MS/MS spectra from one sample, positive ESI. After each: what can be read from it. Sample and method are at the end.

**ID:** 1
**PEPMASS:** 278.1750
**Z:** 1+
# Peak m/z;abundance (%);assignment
137.0592;100.0;C8H9O2+
177.0545;61.6;C10H9O3+
145.0283;55.4;C9H5O2+
117.0330;14.5;C8H5O+
178.0589;8.1;
122.0375;7.8;
138.0612;7.8;
149.0575;6.6;
278.1764;6.0;C16H24NO3+ precursor
146.0314;4.3;
ID: Ion formula C16H24NO3+; adduct and structure open. RT = 5.6 min

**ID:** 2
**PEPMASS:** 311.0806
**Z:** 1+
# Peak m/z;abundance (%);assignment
156.0764;100.0;C6H10N3O2+
156.0110;38.7;C6H6NO2S+
108.0441;36.8;C6H6NO+
92.0495;19.8;C6H6N+
311.0803;18.9;C12H15N4O4S+ precursor
245.1025;11.9;C12H13N4O2+
154.0610;11.9;C6H8N3O2+
218.0222;8.3;C6H8N3O4S+
155.0679;8.0;
173.0582;7.8;
ID: Ion formula C12H15N4O4S+; adduct and structure open. Class: Benzene and substituted derivatives. RT = 4.4 min

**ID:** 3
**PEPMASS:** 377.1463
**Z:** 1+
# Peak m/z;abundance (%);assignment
243.0873;100.0;C12H11N4O2+ (piece *n1c2nc(=O)[nH]c(=O)c-2nc2cc(C)c(C)cc21)
377.1451;37.6;C17H21N4O6+ precursor
244.0901;15.3;
172.0860;14.4;C10H10N3+
216.0758;12.3;C11H10N3O2+
198.0685;5.4;
200.0824;4.1;C11H10N3O+
359.1381;4.0;
173.0903;3.5;
245.0906;2.9;
ID: [M+H]+ of C17H20N4O6: Riboflavin, Cc1cc2nc3c(=O)[nH]c(=O)nc-3n(CC(O)C(O)C(O)CO)c2cc1C. Class: Pteridines and derivatives. RT = 3.3 min.
Ranked candidates for C17H20N4O6 [M+H]+: Riboflavin, Cc1cc2nc3c(=O)[nH]c(=O)nc-3n(CC(O)C(O)C(O)CO)c2cc1C, p=0.95; other, p=0.05

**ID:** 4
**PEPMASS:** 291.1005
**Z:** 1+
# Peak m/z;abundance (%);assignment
145.0308;100.0;C6H9O2S+
147.0466;70.2;C6H11O2S+
84.0449;38.8;C4H6NO+
136.0758;23.3;C8H10NO+
130.0501;16.9;C5H8NO3+
105.0005;12.7;C3H5O2S+
162.0589;10.6;C6H12NO2S+
86.9904;10.6;C3H3OS+
73.0112;9.1;C3H5S+
118.0695;8.5;
ID: Likely formula C11H18N2O5S ([M+H]+, ion C11H19N2O5S+). Class: Carboxylic acids and derivatives. RT = 1.3 min.
Ranked candidates for C11H18N2O5S [M+H]+: CC=CSCC(NC(=O)CCC(N)C(=O)O)C(=O)O, p=0.50; other, p=0.50

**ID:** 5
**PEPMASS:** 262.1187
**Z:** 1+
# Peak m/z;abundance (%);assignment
120.0803;100.0;C8H10N+
170.0595;49.2;C11H8NO+
188.0706;38.0;C11H10NO2+
146.0600;16.6;C9H8NO+
103.0536;13.8;C8H7+
142.0633;13.4;
144.0804;5.4;C10H10N+
145.0713;4.9;
132.0779;4.7;
118.0653;4.7;C8H8N+
ID: Likely formula C13H15N3O3 ([M+H]+, ion C13H16N3O3+). Class: Carboxylic acids and derivatives. RT = 1.6 min.
Ranked candidates for C13H15N3O3 [M+H]+: Glycyl-tryptophan, NCC(=O)NC(Cc1c[nH]c2ccccc12)C(=O)O, p=0.49; other, p=0.51

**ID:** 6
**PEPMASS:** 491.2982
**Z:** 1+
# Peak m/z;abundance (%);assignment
491.2984;100.0;C26H44NaO7+ precursor
203.0521;48.4;C6H12NaO6+
201.0371;26.5;C6H10NaO6+
313.2509;3.4;C20H34NaO+
135.0788;3.3;C7H12NaO+
204.0574;2.8;
311.2358;2.6;
205.0536;2.1;
158.9948;2.0;
ID: Likely formula C26H44O7 ([M+Na]+, ion C26H44NaO7+). Class: Prenol lipids. RT = 6.0 min

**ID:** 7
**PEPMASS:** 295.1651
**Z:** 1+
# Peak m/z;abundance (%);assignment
136.0755;100.0;C8H10NO+
119.0496;17.1;C8H7O+
137.0792;10.2;
91.0551;9.9;
151.0390;8.5;
120.0809;7.5;
156.0829;5.4;
163.0402;5.4;
121.0639;4.2;C8H9O+
ID: Neutral formula C15H22N2O4 ([M+H]+); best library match H-Tyr-Leu-OH, SMILES CC(C)CC(NC(=O)C(N)Cc1ccc(O)cc1)C(=O)O. The spectrum does not separate it from H-Tyr-Ile-OH (CCC(C)C(NC(=O)C(N)Cc1ccc(O)cc1)C(=O)O). Class: Organic acids and derivatives / Carboxylic acids and derivatives. RT = 2.0 min

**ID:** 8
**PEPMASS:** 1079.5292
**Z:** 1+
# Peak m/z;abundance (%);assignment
177.0543;100.0;C10H9O3+
163.0594;34.3;C6H11O5+
305.1011;33.5;C16H17O6+
431.3148;32.0;C27H43O4+
145.0490;21.9;C6H9O4+
413.3058;21.2;C27H41O3+
323.1113;18.5;C16H19O7+
485.1631;13.8;C22H29O12+
325.1115;13.2;C12H21O10+
178.0574;11.8;
ID: Ion formula C51H83O24+; adduct and structure open. Class: Steroids and steroid derivatives. RT = 5.9 min

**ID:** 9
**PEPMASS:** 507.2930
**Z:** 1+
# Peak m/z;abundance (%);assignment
507.2928;100.0;
203.0517;11.9;C6H12NaO6+
329.2451;9.5;C20H34NaO2+
327.2316;9.2;
201.0378;5.3;
328.2359;3.1;
331.2599;2.2;C20H36NaO2+
330.2468;2.1;
204.0571;1.3;
505.2880;1.1;
ID: Likely formula C26H44O8 ([M+Na]+, ion C26H44NaO8+). Class: Prenol lipids. RT = 5.2 min

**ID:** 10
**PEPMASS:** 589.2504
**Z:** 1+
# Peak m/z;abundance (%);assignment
295.1281;100.0;C14H19N2O5+
166.0860;83.0;C9H12NO2+
120.0800;30.4;C8H10N+
296.1320;16.6;
278.1026;14.5;C14H16NO5+
167.0900;11.9;
232.0965;9.9;C13H14NO3+
130.0500;5.6;C5H8NO3+
297.1334;4.0;
149.0609;3.9;
ID: Ion formula C28H37N4O10+; adduct and structure open. Class: Carboxylic acids and derivatives. RT = 1.5 min

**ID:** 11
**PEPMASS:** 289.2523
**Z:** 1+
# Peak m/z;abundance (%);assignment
121.1008;100.0;C9H13+
95.0854;96.9;C7H11+
107.0854;95.6;C8H11+
149.1323;92.1;C11H17+
109.1008;80.7;C8H13+
135.1161;76.5;C10H15+
161.1328;73.6;C12H17+
175.1477;67.1;C13H19+
133.1011;66.3;C10H13+
163.1477;57.9;C12H19+
ID: Ion formula C20H33O+; adduct and structure open. RT = 7.2 min

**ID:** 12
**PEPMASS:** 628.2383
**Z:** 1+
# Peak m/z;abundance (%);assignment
175.0749;100.0;C11H11O2+
137.0592;55.1;C8H9O2+
163.0752;27.9;C10H11O2+
325.1419;11.4;C20H21O4+
268.0819;9.6;C12H14NO6+
176.0774;9.3;
124.0392;7.6;C6H6NO2+
343.1521;5.1;
138.0638;4.2;
313.1433;4.0;
ID: Ion formula C32H38NO12+; adduct and structure open. RT = 3.9 min

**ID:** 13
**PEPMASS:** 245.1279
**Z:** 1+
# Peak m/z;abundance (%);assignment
182.0959;100.0;C13H12N+
168.0811;76.2;C12H10N+
172.1115;59.4;C12H14N+
167.0725;55.5;C12H9N+•
157.0870;36.2;
144.0794;29.3;
156.0806;19.4;C11H10N+
183.1010;16.8;
130.0648;15.5;C9H8N+
228.1029;13.9;
ID: Likely formula C14H16N2O2 ([M+H]+, ion C14H17N2O2+). RT = 2.7 min.
Ranked candidates for C14H16N2O2 [M+H]+: CC1(C)NC(C(=O)O)Cc2c1[nH]c1ccccc21, p=0.19; CCC1NC(C(=O)O)Cc2c1[nH]c1ccccc21, p=0.18; other, p=0.63

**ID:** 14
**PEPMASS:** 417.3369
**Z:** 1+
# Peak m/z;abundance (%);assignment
273.2211;100.0;C19H29O+
161.1322;82.0;C12H17+
255.2102;63.0;C19H27+
274.2244;21.0;
147.1158;13.8;C11H15+
256.2135;13.7;
162.1356;13.3;
159.1153;12.1;
417.3366;8.0;C27H45O3+ precursor
135.1161;7.6;C10H15+
ID: Ion formula C27H45O3+; adduct and structure open. Class: Prenol lipids. May be an in-source fragment. RT = 6.6 min

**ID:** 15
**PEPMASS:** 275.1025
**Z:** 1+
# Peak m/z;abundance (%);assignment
184.0754;100.0;C12H10NO+
156.0804;49.1;C11H10N+
202.0860;44.2;C12H12NO2+
159.0912;13.0;C10H11N2+
168.0804;12.0;C12H10N+
185.0787;11.7;
129.0697;9.4;C10H9+
130.0656;8.2;C9H8N+
118.0643;7.4;C8H8N+
151.0390;6.0;C8H7O3+
ID: Ion C14H15N2O4+; neutral C14H14N2O4, RDBE 9; structure open. RT = 3.1 min

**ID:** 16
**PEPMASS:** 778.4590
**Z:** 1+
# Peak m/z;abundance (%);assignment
129.0545;100.0;C6H9O3+
271.2412;85.1;C20H31+
147.0647;82.9;C6H11O4+
507.2647;52.6;C20H43O14+
239.0909;42.3;C12H15O5+
85.0289;40.0;C4H5O2+
149.1333;36.5;
163.1471;33.7;C12H19+
135.1164;32.6;C10H15+
275.1099;32.3;
ID: Likely formula C38H64O15 ([M+NH4]+, ion C38H68NO15+). Class: Prenol lipids. RT = 5.7 min

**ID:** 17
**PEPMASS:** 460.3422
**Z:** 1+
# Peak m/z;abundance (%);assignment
124.1115;100.0;C8H14N+
460.3426;87.0;C28H46NO4+ precursor
142.1216;56.2;C8H16NO+
238.1430;15.4;C13H20NO3+
125.1164;15.2;
239.1499;9.3;
96.0804;7.3;C6H10N+
140.1058;6.1;C8H14NO+
143.1261;6.0;
442.3322;4.5;C28H44NO3+
ID: Ion formula C28H46NO4+; adduct and structure open. RT = 5.4 min

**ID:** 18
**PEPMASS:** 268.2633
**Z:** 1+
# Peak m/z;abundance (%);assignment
226.2520;100.0;C15H32N+
268.2629;21.8;C17H34NO+ precursor
170.1904;20.0;C11H24N+
227.2558;17.4;
156.1739;11.7;C10H22N+
83.0847;10.2;C6H11+
97.1014;9.0;C7H13+
142.1575;8.0;
184.2042;5.7;
198.1872;5.6;
ID: Ion formula C17H34NO+; adduct and structure open. RT = 8.1 min.
Ranked candidates for C17H33NO [M+H]+: CCCCC=CCCCCCCCCCNC(C)=O (in silico), p=0.10; other, p=0.90

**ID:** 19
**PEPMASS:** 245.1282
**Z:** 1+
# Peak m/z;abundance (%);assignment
182.0952;100.0;C13H12N+
168.0804;66.4;C12H10N+
172.1122;57.1;C12H14N+
167.0724;56.5;C12H9N+•
157.0882;35.5;C11H11N+•
144.0810;27.2;C10H10N+
156.0812;21.9;C11H10N+
197.1069;21.8;C13H13N2+
143.0721;18.7;C10H9N+•
130.0644;16.7;C9H8N+
ID: Likely formula C14H16N2O2 ([M+H]+, ion C14H17N2O2+). RT = 3.3 min.
Ranked candidates for C14H16N2O2 [M+H]+: CC1(C)NC(C(=O)O)Cc2c1[nH]c1ccccc21, p=0.19; CCC1NC(C(=O)O)Cc2c1[nH]c1ccccc21, p=0.18; other, p=0.63

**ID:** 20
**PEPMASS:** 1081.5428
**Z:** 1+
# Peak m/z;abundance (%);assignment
433.3319;100.0;C27H45O4+
595.3841;54.1;C33H55O9+
163.0598;33.4;C6H11O5+
434.3359;23.7;
271.2062;21.0;C19H27O+
145.0486;20.9;C6H9O4+
415.3201;19.3;
596.3874;17.4;
289.2169;15.1;C19H29O2+
325.1126;13.8;C12H21O10+
ID: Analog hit: Tomatoside A | CC(CCC1(O)OC2CC3C4CCC5CC(OC6OC(CO)C(OC7OC(CO)C(O)C(O)C7OC7OC(CO)C(O)C(O)C7O)C(O)C6O)CCC5(C)C4CCC3(C)C2C1C)COC1OC(CO)C(O)C(O)C1O | [M+H-H2O]+ | delta +15.9949 | +O. That gives C51H85O24+. The formula is firmer than the structure. RT = 5.9 min

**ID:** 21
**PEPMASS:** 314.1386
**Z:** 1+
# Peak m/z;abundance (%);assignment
177.0541;100.0;C10H9O3+ feruloyl acylium
121.0645;82.4;C8H9O+ (piece *CCc1ccc(O)cc1)
145.0278;80.8;C9H5O2+
117.0328;22.4;C8H5O+
149.0591;21.1;C9H9O2+ (piece *C=Cc1ccc(O)c(OC)c1)
178.0580;15.8;
103.0543;11.1;C8H7+
122.0695;7.6;
146.0314;6.3;
105.0443;3.8;
ID: [M+H]+ of feruloyltyramine (C18H19NO4); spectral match. COc1cc(C=CC(=O)NCCc2ccc(O)cc2)ccc1O A positional isomer or stereoisomer could give the same spectrum. (Benzenoids / Phenols). RT = 4.4 min

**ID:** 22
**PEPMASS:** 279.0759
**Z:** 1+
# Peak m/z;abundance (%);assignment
205.0760;100.0;C14H9N2+
233.0709;67.4;C15H9N2O+
251.0823;25.1;
206.0812;16.1;
234.0724;9.5;
279.0796;4.4;
178.0643;3.2;
95.0858;2.5;
252.0845;2.4;
207.0831;2.1;
ID: Likely formula C16H10N2O3 ([M+H]+, ion C16H11N2O3+). RT = 5.1 min.
Ranked candidates for C16H10N2O3 [M+H]+: 1-(furan-3-yl)-9H-pyrido[3,4-b]indole-3-carboxylic acid, O=C(O)c1cc2c([nH]c3ccccc32)c(-c2ccoc2)n1, p=0.17; Dehydroxymethylflazine, O=C(O)c1cc2c([nH]c3ccccc32)c(-c2ccco2)n1, p=0.15; other, p=0.68

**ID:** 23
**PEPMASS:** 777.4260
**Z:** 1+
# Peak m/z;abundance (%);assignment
269.2262;100.0;C20H29+
129.0546;61.0;C6H9O3+
287.2358;48.3;C20H31O+
147.0650;48.3;C6H11O4+
161.1317;28.8;C12H17+
109.1009;28.3;C8H13+
175.1475;27.9;C13H19+
147.1163;26.4;C11H15+
213.1635;26.0;C16H21+
133.1006;25.4;C10H13+
ID: Likely formula C38H64O16 ([M+H]+, ion C38H65O16+). RT = 5.0 min

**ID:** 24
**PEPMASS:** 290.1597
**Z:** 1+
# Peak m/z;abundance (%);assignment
124.1122;100.0;C8H14N+
244.1540;63.9;C12H22NO4+
98.0966;60.8;C6H12N+
144.1004;40.7;
147.0433;32.6;C9H7O2+
116.1071;26.9;C6H14NO+
93.0704;17.2;C7H9+
151.0378;13.4;C8H7O3+
245.1556;8.4;
69.0715;8.2;
ID: Ion formula C13H24NO6+; adduct and structure open. Class: Carboxylic acids and derivatives. RT = 3.1 min

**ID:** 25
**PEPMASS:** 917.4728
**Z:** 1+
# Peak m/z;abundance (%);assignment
163.0598;100.0;C6H11O5+
431.3156;86.6;C27H43O4+
413.3051;71.2;C27H41O3+
145.0493;69.4;C6H9O4+
289.2166;38.1;C19H29O2+
432.3203;27.8;
414.3092;20.3;
127.0386;15.2;C6H7O3+
271.2068;13.6;
325.1123;13.3;C12H21O10+
ID: Ion formula C45H73O19+; adduct and structure open. Class: Steroids and steroid derivatives. RT = 6.0 min.
Ranked candidates for C45H72O19 [M+H]+: C=C1CCC2(OC1)OC1CC3C4CCC5CC(OC6OC(CO)C(OC7OC(CO)C(O)C(O)C7OC7OC(CO)C(O)C(O)C7O)C(O)C6O)C(O)CC5(C)C4CCC3(C)C1C2C, p=0.08; C=C(CCC1=C(C)C2C(CC3C4CCC5CC(OC6OC(CO)C(O)C(O)C6OC6OC(CO)C(O)C(O)C6O)C(O)CC5(C)C4CCC32C)O1)COC1OC(CO)C(O)C(O)C1O, p=0.04; other, p=0.88

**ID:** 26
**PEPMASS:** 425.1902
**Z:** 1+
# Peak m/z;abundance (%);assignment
264.1224;100.0;C14H18NO4+
389.1689;54.3;C20H25N2O6+
341.1494;47.2;C19H21N2O4+
116.0693;26.3;
265.1282;22.0;
213.1223;20.2;C10H17N2O3+
246.1059;19.0;
120.0804;18.7;C8H10N+
198.0945;17.5;
390.1733;15.8;
ID: Likely formula C20H28N2O8 ([M+H]+, ion C20H29N2O8+). Class: Carboxylic acids and derivatives. RT = 3.1 min.
Ranked candidates for C20H28N2O8 [M+H]+: O=C(CNC(Cc1ccccc1)C(=O)N1CCCC1C(=O)O)C(O)C(O)C(O)CO (in silico), p=0.19; O=C(O)C1CCCN1C(=O)C(Cc1ccccc1)NCC1(O)OC(CO)C(O)C1O (in silico), p=0.04; other, p=0.77

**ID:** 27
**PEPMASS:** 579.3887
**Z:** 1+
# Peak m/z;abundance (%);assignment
255.2101;100.0;C19H27+
435.2746;45.9;C25H39O6+
161.1324;26.7;C12H17+
579.3915;15.7;C33H55O8+ precursor
273.2190;13.6;
436.2765;13.1;
256.2131;13.0;
147.1164;8.6;C11H15+
145.1004;5.8;C11H13+
127.0390;5.7;C6H7O3+
ID: Level 3: C33H54O8 | [M+H]+ | Timosaponin a1 or isomer | CC1CCC2(OC1)OC1CC3C4CCC5CC(OC6OC(CO)C(O)C(O)C6O)CCC5(C)C4CCC3(C)C1C2C. Belongs to Lipids and lipid-like molecules > Steroids and steroid derivatives. RT = 6.6 min

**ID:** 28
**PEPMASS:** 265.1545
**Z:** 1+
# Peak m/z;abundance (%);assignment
177.0546;100.0;C10H9O3+ feruloyl acylium
145.0275;81.9;C9H5O2+
149.0585;22.1;C9H9O2+ (piece *C=Cc1ccc(O)c(OC)c1)
117.0328;20.3;C8H5O+
178.0566;11.4;
146.0321;7.0;
120.0795;3.5;
89.0393;2.6;C7H5+
134.0365;2.4;
123.0448;2.2;
ID: C14H20N2O3, seen as [M+H]+. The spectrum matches Feruloylputrescine, COc1cc(C=CC(=O)NCCCCN)ccc1O (MSI level 2). No standard was run, so an isomer is possible. (Phenylpropanoids and polyketides > Cinnamic acids and derivatives). RT = 2.1 min

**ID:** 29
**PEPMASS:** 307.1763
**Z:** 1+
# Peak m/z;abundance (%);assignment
177.0544;100.0;C10H9O3+ feruloyl acylium
145.0276;31.2;C9H5O2+
178.0576;10.5;
149.0603;4.8;C9H9O2+ (piece *C=Cc1ccc(O)c(OC)c1)
307.1753;4.8;C15H23N4O3+ precursor
117.0346;4.5;
248.1285;4.3;C14H18NO3+ (piece *CCCCNC(=O)C=Cc1ccc(O)c(OC)c1)
146.0332;4.1;
114.1031;3.9;C5H12N3+ (piece *CCCCN=C(N)N)
131.1280;2.7;C5H15N4+ (piece *NCCCCN=C(N)N)
ID: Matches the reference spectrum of Feruloyl agmatine. Formula C15H22N4O3, ion [M+H]+, structure c1cc(O)c(OC)cc1C=CC(=O)NCCCCN=C(N)N. Belongs to Cinnamic acids and derivatives. RT = 3.2 min

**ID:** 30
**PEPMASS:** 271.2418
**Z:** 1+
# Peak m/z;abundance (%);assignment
271.2408;100.0;C20H31+ precursor
147.1161;89.3;C11H15+
159.1164;73.0;C12H15+
215.1800;72.2;C16H23+
161.1319;72.0;C12H17+
175.1480;69.9;C13H19+
173.1326;66.5;C13H17+
119.0849;64.0;C9H11+
121.1009;64.0;C9H13+
107.0851;56.1;C8H11+
ID: Ion formula C20H31+; adduct and structure open. RT = 5.7 min

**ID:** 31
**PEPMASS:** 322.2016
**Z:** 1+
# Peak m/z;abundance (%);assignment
124.1116;100.0;C8H14N+
322.2016;78.8;C18H28NO4+ precursor
93.0693;19.0;C7H9+
125.1144;7.9;
234.1496;4.0;
135.0784;3.9;
249.1704;3.6;
91.0537;3.2;
96.0791;2.1;
94.0737;2.1;
ID: Likely formula C18H27NO4 ([M+H]+, ion C18H28NO4+). RT = 4.1 min

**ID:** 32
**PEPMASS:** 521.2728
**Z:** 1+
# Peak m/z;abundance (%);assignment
521.2730;100.0;C26H42NaO9+ precursor
203.0517;15.1;C6H12NaO6+
299.0732;6.1;C11H16NaO8+
300.0831;4.6;C13H16O8+•
503.2599;3.1;C26H40NaO8+
519.2567;3.0;
371.1915;1.5;
504.2646;1.5;
359.2185;1.4;C20H32NaO4+
149.1364;1.4;
ID: Likely formula C26H42O9 ([M+Na]+, ion C26H42NaO9+). RT = 5.3 min

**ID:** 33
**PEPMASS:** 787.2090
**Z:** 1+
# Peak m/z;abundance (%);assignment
287.0549;100.0;C15H11O6+
207.0641;21.7;C11H11O4+
288.0554;12.2;
449.1047;6.3;
208.0674;3.7;
289.0578;3.1;
355.1760;2.7;
339.1036;2.2;
275.0941;2.1;
321.0992;2.1;
ID: Ion formula C37H39O19+; adduct and structure open. Class: Flavonoids. RT = 4.1 min.
Ranked candidates for C37H38O19 [M+H]+: COc1cc(C=CC(=O)OCC2(O)COC(OC3C(Oc4cc(O)c5c(=O)cc(-c6ccc(O)c(O)c6)oc5c4)OC(CO)C(O)C3O)C2O)cc(OC)c1O, p=0.21; other, p=0.79

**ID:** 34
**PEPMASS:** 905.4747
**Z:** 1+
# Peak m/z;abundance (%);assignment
147.0651;100.0;C6H11O4+
271.2408;79.9;C20H31+
417.2987;79.3;C26H41O4+
129.0541;77.1;C6H9O3+
239.0923;54.2;
293.1224;51.3;C12H21O8+
111.0439;34.2;C6H7O2+
381.2789;33.8;
399.2897;33.2;C26H39O3+
85.0286;31.2;C4H5O2+
ID: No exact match. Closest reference: Capsianoside ii, C=CC(C)(CCC=C(C)CCC=C(C)CCC=C(C)COC1OC(C)C(O)C(OC2OC(COC3OC(C)C(O)C(O)C3O)C(O)C(O)C2O)C1O)OC1OC(CO)C(O)C(O)C1OC1OC(CO)C(O)C(O)C1O ([M+H-H2O]+ 1067.5269), shifted by -162.0528 (-C6H10O5). Ion formula C44H73O19+. The formula is firmer than the structure. RT = 5.5 min

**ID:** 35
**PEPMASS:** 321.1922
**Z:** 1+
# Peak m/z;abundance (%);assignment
177.0543;100.0;C10H9O3+
145.0287;27.5;C9H5O2+
178.0581;12.3;
248.1297;9.4;
136.0608;8.7;
146.0313;5.6;
321.1941;5.5;C16H25N4O3+ precursor
128.1165;5.0;
117.0306;3.6;
120.0807;3.5;
ID: Likely formula C16H24N4O3 ([M+H]+, ion C16H25N4O3+). Class: Cinnamic acids and derivatives. RT = 3.4 min.
Ranked candidates for C16H24N4O3 [M+H]+: CN=C(N)NCCCCNC(=O)C=Cc1ccc(O)c(OC)c1 (in silico), p=0.20; other, p=0.80

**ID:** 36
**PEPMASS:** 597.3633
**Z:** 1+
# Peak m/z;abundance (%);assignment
271.2416;100.0;C20H31+
129.0553;31.5;C6H9O3+
163.1487;28.0;C12H19+
149.1330;27.9;C11H17+
121.1014;24.9;C9H13+
215.1799;24.6;C16H23+
289.2484;23.2;
109.1025;22.6;
272.2453;21.2;
161.1304;19.8;
ID: Ion formula C32H53O10+; adduct and structure open. Class: Prenol lipids. RT = 5.7 min

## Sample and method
Source given for the study: food fermentation metagenome
Acquired on: maXis
Preparation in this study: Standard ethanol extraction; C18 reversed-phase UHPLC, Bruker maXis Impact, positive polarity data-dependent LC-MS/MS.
Study design: Untargeted LC-MS/MS metabolomics of a plate of fermented food samples (pickles, yogurt, tempeh, miso, bread, chocolate, salami and others) from the Global FoodOmics project. Samples are ethanol extracts with no designed treatment comparison; foods differ by type.
Method: maXis Impact, C18 RP-UHPLC, positive mode LC-MS/MS
Food description: 8 Sriracha
Material: Hot_pepper_sauce
Extract: ethanol
Dataset: GFOP - Food - Plate4 fermented
MassIVE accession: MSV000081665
